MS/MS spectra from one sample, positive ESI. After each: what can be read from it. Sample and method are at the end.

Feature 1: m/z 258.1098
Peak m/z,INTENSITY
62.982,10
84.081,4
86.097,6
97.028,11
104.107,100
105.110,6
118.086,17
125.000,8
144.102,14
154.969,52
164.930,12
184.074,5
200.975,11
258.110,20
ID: Ion formula C8H21NO6P+; adduct and structure open. Likely class: Glycerophospholipids. Estimated probability 1.00. It comes off at 17 s.
Peaks:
- 84.081: C5H10N+
- 86.097: C5H12N+
- 97.028: C5H5O2+
- 104.107: C5H14NO+
- 118.086: C5H12NO2+
- 125.000: C2H6O4P+
- 144.102: C7H14NO2+
- 184.074: C5H15NO4P+ (C3H6O2 lost)
- 258.110: precursor

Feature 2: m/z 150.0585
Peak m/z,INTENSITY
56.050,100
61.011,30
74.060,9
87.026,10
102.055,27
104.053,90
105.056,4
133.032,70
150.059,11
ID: [M+H]+, C5H11NO2S, CSCCC(N)C(=O)O, Methionine [level 2]. It comes off at 17 s.
Peaks:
- 56.050: C3H6N+ (C2H6O2S lost)
- 61.011: C2H5S+ (C3H7NO2 lost)
- 74.060: C3H8NO+ (C2H4OS lost)
- 87.026: C4H7S+ (CH5NO2 lost)
- 102.055: C4H8NO2+ (CH4S lost)
- 104.053: C4H10NS+ (CH2O2 lost)
- 133.032: C5H9O2S+ (NH3 lost)
- 150.059: precursor

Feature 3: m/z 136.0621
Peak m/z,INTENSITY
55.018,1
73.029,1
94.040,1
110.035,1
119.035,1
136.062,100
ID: Ion formula C5H6N5+; adduct and structure open. Estimated probability 1.00. It comes off at 18 s.
Peaks:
- 94.040: C4H4N3+ (CH2N2 lost)
- 119.035: C5H3N4+ (NH3 lost)
- 136.062: precursor

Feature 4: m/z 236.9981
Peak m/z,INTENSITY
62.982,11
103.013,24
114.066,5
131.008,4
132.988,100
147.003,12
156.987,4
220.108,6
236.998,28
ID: No annotation. It comes off at 18 s.

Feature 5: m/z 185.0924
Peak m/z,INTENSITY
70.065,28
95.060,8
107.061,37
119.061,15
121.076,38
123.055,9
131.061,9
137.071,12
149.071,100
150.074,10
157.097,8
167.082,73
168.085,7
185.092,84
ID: Likely formula C8H12N2O3 ([M+H]+, ion C8H13N2O3+). Estimated probability 0.93. It comes off at 20 s.
Candidates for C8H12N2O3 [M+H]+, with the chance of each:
- 18% 4-pyrazin-2-ylbutane-1,2,3-triol, OCC(O)C(O)Cc1cnccn1
- 18% 3-[3-(hydroxymethyl)pyrazin-2-yl]propane-1,2-diol, OCc1nccnc1CC(O)CO
- 64% none of these
Peaks:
- 70.065: C4H8N+
- 95.060: C5H7N2+ (C3H6O3 lost)
- 107.061: C6H7N2+ (C2H6O3 lost)
- 119.061: C7H7N2+ (CH6O3 lost)
- 121.076: C7H9N2+ (CH2O2 + H2O lost)
- 123.055: C6H7N2O+ (C2H6O2 lost)
- 131.061: C8H7N2+ (3 H2O lost)
- 137.071: C7H9N2O+ (CH4O2 lost)
- 149.071: C8H9N2O+ (2 H2O lost)
- 157.097: C7H13N2O2+ (CO lost)
- 167.082: C8H11N2O2+ (H2O lost)
- 185.092: precursor

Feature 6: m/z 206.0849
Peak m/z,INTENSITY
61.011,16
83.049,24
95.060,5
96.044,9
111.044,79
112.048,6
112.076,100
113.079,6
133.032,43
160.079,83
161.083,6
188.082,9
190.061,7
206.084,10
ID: Likely formula C8H15NO3S ([M+H]+, ion C8H16NO3S+). Likely class: Carboxylic acids and derivatives. Estimated probability 0.98. It comes off at 21 s.
Peaks:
- 61.011: C2H5S+
- 83.049: C5H7O+
- 96.044: C5H6NO+
- 111.044: C6H7O2+ (C2H9NOS lost)
- 112.076: C6H10NO+ (C2H6O2S lost)
- 133.032: C5H9O2S+ (C3H7NO lost)
- 160.079: C7H14NOS+ (CH2O2 lost)
- 206.084: precursor

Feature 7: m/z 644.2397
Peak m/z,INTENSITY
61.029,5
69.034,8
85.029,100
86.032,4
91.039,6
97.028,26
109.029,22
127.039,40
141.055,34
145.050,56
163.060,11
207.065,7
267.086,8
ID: Ion formula C25H42NO18+; adduct and structure open. Estimated probability 1.00. It comes off at 25 s.
Peaks:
- 61.029: C2H5O2+
- 69.034: C4H5O+
- 85.029: C4H5O2+
- 91.039: C3H7O3+
- 97.028: C5H5O2+
- 109.029: C6H5O2+
- 127.039: C6H7O3+
- 141.055: C7H9O3+
- 145.050: C6H9O4+
- 163.060: C6H11O5+
- 207.065: C11H11O4+
- 267.086: C13H15O6+

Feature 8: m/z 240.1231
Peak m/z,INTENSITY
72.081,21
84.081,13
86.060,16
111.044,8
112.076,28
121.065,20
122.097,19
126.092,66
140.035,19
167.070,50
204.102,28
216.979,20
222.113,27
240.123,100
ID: Ion formula C12H18NO4+; adduct and structure open. Estimated probability 0.99. It comes off at 26 s.
Peaks:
- 72.081: C4H10N+
- 84.081: C5H10N+
- 86.060: C4H8NO+
- 111.044: C6H7O2+
- 112.076: C6H10NO+
- 121.065: C8H9O+
- 122.097: C8H12N+
- 126.092: C7H12NO+
- 140.035: C6H6NO3+
- 167.070: C9H11O3+ (C3H7NO lost)
- 204.102: C12H14NO2+ (2 H2O lost)
- 222.113: C12H16NO3+ (H2O lost)
- 240.123: precursor

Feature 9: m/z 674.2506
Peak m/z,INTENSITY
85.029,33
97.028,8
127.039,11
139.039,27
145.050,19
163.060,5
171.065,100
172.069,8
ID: Ion formula C26H44NO19+; adduct and structure open. Estimated probability 1.00. It comes off at 28 s.
Peaks:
- 85.029: C4H5O2+
- 97.028: C5H5O2+
- 127.039: C6H7O3+
- 139.039: C7H7O3+
- 145.050: C6H9O4+
- 163.060: C6H11O5+
- 171.065: C8H11O4+

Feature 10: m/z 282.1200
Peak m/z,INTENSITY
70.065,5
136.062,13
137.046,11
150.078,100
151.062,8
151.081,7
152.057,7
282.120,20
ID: Ion formula C11H16N5O4+; adduct and structure open. Likely class: Purine nucleosides. Estimated probability 1.00. It comes off at 29 s.
Peaks:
- 70.065: C4H8N+
- 136.062: C5H6N5+
- 137.046: C5H5N4O+
- 150.078: C6H8N5+
- 151.062: C6H7N4O+
- 152.057: C5H6N5O+
- 282.120: precursor

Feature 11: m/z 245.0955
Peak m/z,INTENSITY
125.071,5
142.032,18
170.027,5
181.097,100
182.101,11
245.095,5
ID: Ion formula C10H17N2O3S+; adduct and structure open. Likely class: Carboxylic acids and derivatives. Estimated probability 0.93. It comes off at 30 s.
Candidates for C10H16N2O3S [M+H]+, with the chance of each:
- 10% Cyclo(L-Pro-OMet), C[S+]([O-])CCC1NC(=O)C2CCCN2C1=O
- 90% none of these
Peaks:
- 125.071: C6H9N2O+
- 142.032: C6H8NOS+
- 170.027: C7H8NO2S+ (C3H9NO lost)
- 181.097: C9H13N2O2+ (CH4OS lost)
- 245.095: precursor

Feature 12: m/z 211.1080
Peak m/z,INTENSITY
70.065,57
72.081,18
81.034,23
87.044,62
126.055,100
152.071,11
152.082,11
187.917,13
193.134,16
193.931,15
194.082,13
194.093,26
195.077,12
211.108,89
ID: Ion formula C10H15N2O3+; adduct and structure open. Estimated probability 0.98. It comes off at 31 s.
Peaks:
- 70.065: C4H8N+
- 72.081: C4H10N+
- 81.034: C5H5O+
- 87.044: C4H7O2+
- 126.055: C6H8NO2+ (C4H7NO lost)
- 152.071: C8H10NO2+ (C2H5NO lost)
- 194.082: C10H12NO3+ (NH3 lost)
- 195.077: C9H11N2O3+ (CH4 lost)
- 211.108: precursor

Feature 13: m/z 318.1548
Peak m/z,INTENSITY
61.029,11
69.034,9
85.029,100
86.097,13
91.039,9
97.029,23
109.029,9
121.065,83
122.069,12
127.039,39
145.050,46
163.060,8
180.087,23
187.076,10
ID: Ion formula C14H24NO7+; adduct and structure open. Likely class: Organooxygen compounds. Estimated probability 1.00. It comes off at 38 s.
Peaks:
- 61.029: C2H5O2+
- 69.034: C4H5O+
- 85.029: C4H5O2+
- 91.039: C3H7O3+
- 97.029: C5H5O2+
- 109.029: C6H5O2+
- 121.065: C8H9O+
- 127.039: C6H7O3+
- 145.050: C6H9O4+
- 163.060: C6H11O5+
- 180.087: C6H14NO5+
- 187.076: C12H11O2+

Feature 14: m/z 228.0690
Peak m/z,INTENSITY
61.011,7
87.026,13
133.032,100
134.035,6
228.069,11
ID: Ion formula probably C10H14NO3S+. Estimated probability 0.70. It comes off at 40 s.
Candidates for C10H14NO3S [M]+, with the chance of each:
- 17% CSCCC(C(=O)O)[n+]1cccc(O)c1 (in silico)
- 83% none of these
Peaks:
- 61.011: C2H5S+
- 87.026: C4H7S+
- 133.032: C5H9O2S+ (C5H5NO lost)
- 228.069: precursor

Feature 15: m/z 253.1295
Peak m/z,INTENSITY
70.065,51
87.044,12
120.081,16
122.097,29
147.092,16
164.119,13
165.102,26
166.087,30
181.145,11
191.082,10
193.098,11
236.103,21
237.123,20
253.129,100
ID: Likely formula C11H16N4O3 ([M+H]+, ion C11H17N4O3+). Estimated probability 0.77. It comes off at 40 s.
Peaks:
- 70.065: C4H8N+
- 87.044: C4H7O2+
- 120.081: C8H10N+
- 122.097: C8H12N+
- 147.092: C9H11N2+
- 164.119: C9H14N3+ (C2H3NO3 lost)
- 165.102: C9H13N2O+ (C2H4N2O2 lost)
- 166.087: C9H12NO2+ (C2H5N3O lost)
- 181.145: C9H17N4+ (C2O3 lost)
- 191.082: C10H11N2O2+ (CH6N2O lost)
- 193.098: C10H13N2O2+ (CH4N2O lost)
- 236.103: C11H14N3O3+ (NH3 lost)
- 253.129: precursor

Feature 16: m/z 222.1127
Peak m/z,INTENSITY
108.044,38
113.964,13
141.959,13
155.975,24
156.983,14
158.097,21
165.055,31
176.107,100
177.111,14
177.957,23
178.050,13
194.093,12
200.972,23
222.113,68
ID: Likely formula C12H15NO3 ([M+H]+, ion C12H16NO3+). Estimated probability 0.93. It comes off at 42 s.
Candidates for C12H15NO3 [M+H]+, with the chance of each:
- 10% 2-(2-oxopropylamino)-3-phenylpropanoic acid, CC(=O)CNC(Cc1ccccc1)C(=O)O
- 5% 2-(cyclopropylamino)-3-(4-hydroxyphenyl)propanoic acid, O=C(O)C(Cc1ccc(O)cc1)NC1CC1
- 85% none of these
Peaks:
- 108.044: C6H6NO+
- 158.097: C11H12N+ (CH2O2 + H2O lost)
- 165.055: C9H9O3+ (C3H7N lost)
- 176.107: C11H14NO+ (CH2O2 lost)
- 178.050: C9H8NO3+ (C3H8 lost)
- 194.093: C11H14O3+•
- 222.113: precursor

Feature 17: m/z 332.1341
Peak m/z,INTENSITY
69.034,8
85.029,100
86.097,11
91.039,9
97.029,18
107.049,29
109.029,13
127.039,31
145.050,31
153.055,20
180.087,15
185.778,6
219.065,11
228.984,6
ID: Ion formula C14H22NO8+; adduct and structure open. Estimated probability 1.00. It comes off at 44 s.
Peaks:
- 69.034: C4H5O+
- 85.029: C4H5O2+
- 91.039: C3H7O3+
- 97.029: C5H5O2+
- 107.049: C7H7O+
- 109.029: C6H5O2+
- 127.039: C6H7O3+
- 145.050: C6H9O4+
- 153.055: C8H9O3+
- 180.087: C6H14NO5+
- 219.065: C12H11O4+

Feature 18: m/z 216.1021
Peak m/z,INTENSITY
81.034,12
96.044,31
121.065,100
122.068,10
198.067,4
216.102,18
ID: Likely formula C13H13NO2 ([M+H]+, ion C13H14NO2+). Estimated probability 0.78. It comes off at 47 s.
Peaks:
- 81.034: C5H5O+
- 96.044: C5H6NO+
- 121.065: C8H9O+ (C5H5NO lost)
- 216.102: precursor

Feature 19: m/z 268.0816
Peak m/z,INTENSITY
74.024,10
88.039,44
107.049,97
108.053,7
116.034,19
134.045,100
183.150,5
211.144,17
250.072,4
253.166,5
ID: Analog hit: Phenylacetylaspartic acid | O=C(O)CC(NC(=O)Cc1ccccc1)C(=O)O | [M+H]+ | delta +15.9949 | +O. So [M+H]+ of C12H13NO6. Suggests an extra oxygen (hydroxylated or oxidized form). The link is tentative. It comes off at 52 s.
Peaks:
- 74.024: C2H4NO2+
- 88.039: C3H6NO2+
- 107.049: C7H7O+
- 116.034: C4H6NO3+
- 134.045: C4H8NO4+
- 250.072: C12H12NO5+ (H2O lost)

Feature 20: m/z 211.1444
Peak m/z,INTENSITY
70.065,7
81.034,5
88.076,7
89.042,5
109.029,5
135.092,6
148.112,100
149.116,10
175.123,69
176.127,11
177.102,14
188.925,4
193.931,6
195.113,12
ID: Ion formula C11H19N2O2+; adduct and structure open. Estimated probability 0.99. It comes off at 61 s.
Peaks:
- 70.065: C4H8N+
- 81.034: C5H5O+
- 88.076: C4H10NO+
- 109.029: C6H5O2+
- 135.092: C8H11N2+ (C3H8O2 lost)
- 148.112: C10H14N+ (CH5NO2 lost)
- 175.123: C11H15N2+ (2 H2O lost)
- 177.102: C10H13N2O+ (CH6O lost)
- 195.113: C10H15N2O2+ (CH4 lost)

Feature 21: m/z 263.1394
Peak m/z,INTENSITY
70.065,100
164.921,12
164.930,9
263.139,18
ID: Likely formula C14H18N2O3 ([M+H]+, ion C14H19N2O3+). Estimated probability 0.98. It comes off at 80 s.
Candidates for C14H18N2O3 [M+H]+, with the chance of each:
- 46% Prolylyphenylalanine, O=C(O)C(Cc1ccccc1)NC(=O)C1CCCN1
- 54% none of these
Peaks:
- 70.065: C4H8N+
- 263.139: precursor

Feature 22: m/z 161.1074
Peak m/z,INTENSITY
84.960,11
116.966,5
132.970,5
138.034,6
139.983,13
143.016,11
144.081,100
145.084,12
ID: Likely formula C10H12N2 ([M+H]+, ion C10H13N2+). Estimated probability 0.96. It comes off at 81 s.
Candidates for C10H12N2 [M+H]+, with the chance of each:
- 19% Tryptamine, NCCc1c[nH]c2ccccc12
- 3% 1-(1H-indol-3-yl)ethanamine, CC(N)c1c[nH]c2ccccc12
- 78% none of these
Peaks:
- 144.081: C10H10N+ (NH3 lost)

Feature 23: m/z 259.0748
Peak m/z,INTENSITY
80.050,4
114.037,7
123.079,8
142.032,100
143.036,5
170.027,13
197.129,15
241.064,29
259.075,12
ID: Likely formula C10H14N2O4S ([M+H]+, ion C10H15N2O4S+). Likely class: Carboxylic acids and derivatives. Estimated probability 0.95. It comes off at 83 s.
Peaks:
- 80.050: C5H6N+
- 114.037: C5H8NS+
- 142.032: C6H8NOS+
- 170.027: C7H8NO2S+ (C3H7NO2 lost)
- 241.064: C10H13N2O3S+ (H2O lost)
- 259.075: precursor

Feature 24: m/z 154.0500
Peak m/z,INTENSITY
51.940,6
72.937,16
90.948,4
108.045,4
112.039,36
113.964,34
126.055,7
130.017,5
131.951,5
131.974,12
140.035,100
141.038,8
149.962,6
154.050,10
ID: Likely formula C7H7NO3 ([M+H]+, ion C7H8NO3+). Estimated probability 0.95. It comes off at 98 s.
Candidates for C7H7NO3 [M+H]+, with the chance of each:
- 7% methyl 5-hydroxypyridine-2-carboxylate, COC(=O)c1ccc(O)cn1
- 5% methyl 3-hydroxypyridine-2-carboxylate, COC(=O)c1ncccc1O
- 88% none of these
Peaks:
- 108.045: C6H6NO+ (CH2O2 lost)
- 112.039: C5H6NO2+ (C2H2O lost)
- 126.055: C6H8NO2+ (CO lost)
- 140.035: C6H6NO3+ (CH2 lost)
- 154.050: precursor

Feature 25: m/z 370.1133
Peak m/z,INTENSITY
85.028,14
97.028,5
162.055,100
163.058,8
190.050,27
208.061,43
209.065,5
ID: Likely formula C16H19NO9 ([M+H]+, ion C16H20NO9+). Estimated probability 1.00. It comes off at 100 s.
Candidates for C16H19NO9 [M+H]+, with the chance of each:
- 15% 7-hydroxy-2-oxindole-3-acetic acid beta-glucoside, O=C(O)CC1C(=O)Nc2c(OC3OC(CO)C(O)C(O)C3O)cccc21
- 85% none of these
Peaks:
- 85.028: C4H5O2+
- 97.028: C5H5O2+
- 162.055: C9H8NO2+
- 190.050: C10H8NO3+
- 208.061: C10H10NO4+

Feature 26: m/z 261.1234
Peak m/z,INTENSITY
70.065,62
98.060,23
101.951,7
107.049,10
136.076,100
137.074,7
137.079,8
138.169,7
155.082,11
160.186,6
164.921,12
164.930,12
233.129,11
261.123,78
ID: C14H16N2O3, [M+H]+: cyclo(tyrosyl-prolyl) or an isomer (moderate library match). Oc1ccc(CC2N=C(O)C3CCCN3C2=O)cc1. It comes off at 108 s.
Peaks:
- 70.065: C4H8N+
- 98.060: C5H8NO+
- 107.049: C7H7O+
- 136.076: C8H10NO+
- 155.082: C7H11N2O2+
- 233.129: C13H17N2O2+ (CO lost)
- 261.123: precursor

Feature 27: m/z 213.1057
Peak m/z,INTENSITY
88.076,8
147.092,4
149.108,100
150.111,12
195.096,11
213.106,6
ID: Likely formula C10H16N2OS ([M+H]+, ion C10H17N2OS+). Estimated probability 0.98. It comes off at 121 s.
Peaks:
- 88.076: C4H10NO+
- 147.092: C9H11N2+ (CH6OS lost)
- 149.108: C9H13N2+ (CH4OS lost)
- 195.096: C10H15N2S+ (H2O lost)
- 213.106: precursor

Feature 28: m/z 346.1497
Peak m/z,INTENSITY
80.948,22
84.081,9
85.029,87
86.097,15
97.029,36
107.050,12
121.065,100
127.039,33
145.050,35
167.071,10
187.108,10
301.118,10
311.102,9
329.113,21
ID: Likely formula C15H20O8 ([M+NH4]+, ion C15H24NO8+). Estimated probability 0.96. It comes off at 133 s.
Peaks:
- 85.029: C4H5O2+
- 97.029: C5H5O2+
- 107.050: C7H7O+
- 121.065: C8H9O+
- 127.039: C6H7O3+
- 145.050: C6H9O4+
- 167.071: C9H11O3+

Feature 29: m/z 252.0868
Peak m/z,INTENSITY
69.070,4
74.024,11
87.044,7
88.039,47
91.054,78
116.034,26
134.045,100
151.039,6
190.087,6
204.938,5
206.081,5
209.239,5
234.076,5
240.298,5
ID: Putatively Phenylacetylaspartic acid (C12H13NO5, [M+H]+): O=C(O)CC(NC(=O)Cc1ccccc1)C(=O)O. It comes off at 134 s.
Peaks:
- 74.024: C2H4NO2+
- 88.039: C3H6NO2+
- 91.054: C7H7+ benzyl/tropylium
- 116.034: C4H6NO3+
- 134.045: C4H8NO4+
- 206.081: C11H12NO3+ (CH2O2 lost)
- 234.076: C12H12NO4+ (H2O lost)

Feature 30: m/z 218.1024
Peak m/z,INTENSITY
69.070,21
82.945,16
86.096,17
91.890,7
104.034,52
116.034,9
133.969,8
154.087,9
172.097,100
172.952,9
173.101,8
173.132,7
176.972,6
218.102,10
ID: Likely formula C9H15NO5 ([M+H]+, ion C9H16NO5+). Likely class: Carboxylic acids and derivatives. Estimated probability 0.97. It comes off at 135 s.
Candidates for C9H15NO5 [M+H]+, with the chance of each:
- 19% 2-[(2-carboxyacetyl)amino]-3-methylpentanoic acid, CCC(C)C(NC(=O)CC(=O)O)C(=O)O (in silico)
- 81% none of these
Peaks:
- 69.070: C5H9+
- 86.096: C5H12N+
- 104.034: C3H6NO3+
- 116.034: C4H6NO3+
- 154.087: C8H12NO2+ (CH2O2 + H2O lost)
- 172.097: C8H14NO3+ (CH2O2 lost)
- 218.102: precursor

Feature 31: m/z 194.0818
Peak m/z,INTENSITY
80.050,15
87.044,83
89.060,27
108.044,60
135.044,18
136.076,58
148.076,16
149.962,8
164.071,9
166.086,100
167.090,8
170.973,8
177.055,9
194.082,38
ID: Ion formula C10H12NO3+; adduct and structure open. Estimated probability 0.91. It comes off at 136 s.
Peaks:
- 80.050: C5H6N+
- 87.044: C4H7O2+
- 89.060: C4H9O2+
- 108.044: C6H6NO+ (C4H6O2 lost)
- 135.044: C8H7O2+ (C2H5NO lost)
- 136.076: C8H10NO+ (C2H2O2 lost)
- 148.076: C9H10NO+ (CH2O2 lost)
- 164.071: C9H10NO2+ (CH2O lost)
- 166.086: C9H12NO2+ (CO lost)
- 177.055: C10H9O3+ (NH3 lost)
- 194.082: precursor

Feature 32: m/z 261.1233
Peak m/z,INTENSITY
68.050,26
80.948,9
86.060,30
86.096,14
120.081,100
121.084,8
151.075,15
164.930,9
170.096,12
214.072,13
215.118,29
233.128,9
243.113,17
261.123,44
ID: Likely formula C14H16N2O3 ([M+H]+, ion C14H17N2O3+). Estimated probability 0.91. It comes off at 136 s.
Peaks:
- 68.050: C4H6N+
- 86.060: C4H8NO+
- 86.096: C5H12N+
- 120.081: C8H10N+
- 151.075: C9H11O2+
- 170.096: C12H12N+ (C2H5NO3 lost)
- 215.118: C13H15N2O+ (CH2O2 lost)
- 233.128: C13H17N2O2+ (CO lost)
- 243.113: C14H15N2O2+ (H2O lost)
- 261.123: precursor

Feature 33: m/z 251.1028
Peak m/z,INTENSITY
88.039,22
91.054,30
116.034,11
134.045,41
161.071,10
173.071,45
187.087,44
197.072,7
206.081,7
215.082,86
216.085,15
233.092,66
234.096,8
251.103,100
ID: Likely formula C12H14N2O4 ([M+H]+, ion C12H15N2O4+). Estimated probability 0.73. It comes off at 137 s.
Peaks:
- 88.039: C3H6NO2+
- 91.054: C7H7+
- 116.034: C4H6NO3+
- 134.045: C4H8NO4+
- 161.071: C9H9N2O+ (C3H6O3 lost)
- 173.071: C10H9N2O+ (C2H6O3 lost)
- 187.087: C11H11N2O+ (CH2O2 + H2O lost)
- 197.072: C12H9N2O+ (3 H2O lost)
- 206.081: C11H12NO3+ (CH3NO lost)
- 215.082: C12H11N2O2+ (2 H2O lost)
- 233.092: C12H13N2O3+ (H2O lost)
- 251.103: precursor

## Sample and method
Organism or sample type: Mus musculus
Mass spectrometer: Q Exactive
Run details: blank or medium control
Material: feces
Data set: Mono-Colonized GF Reporter Mice
Keywords: Germ-free, Mouse
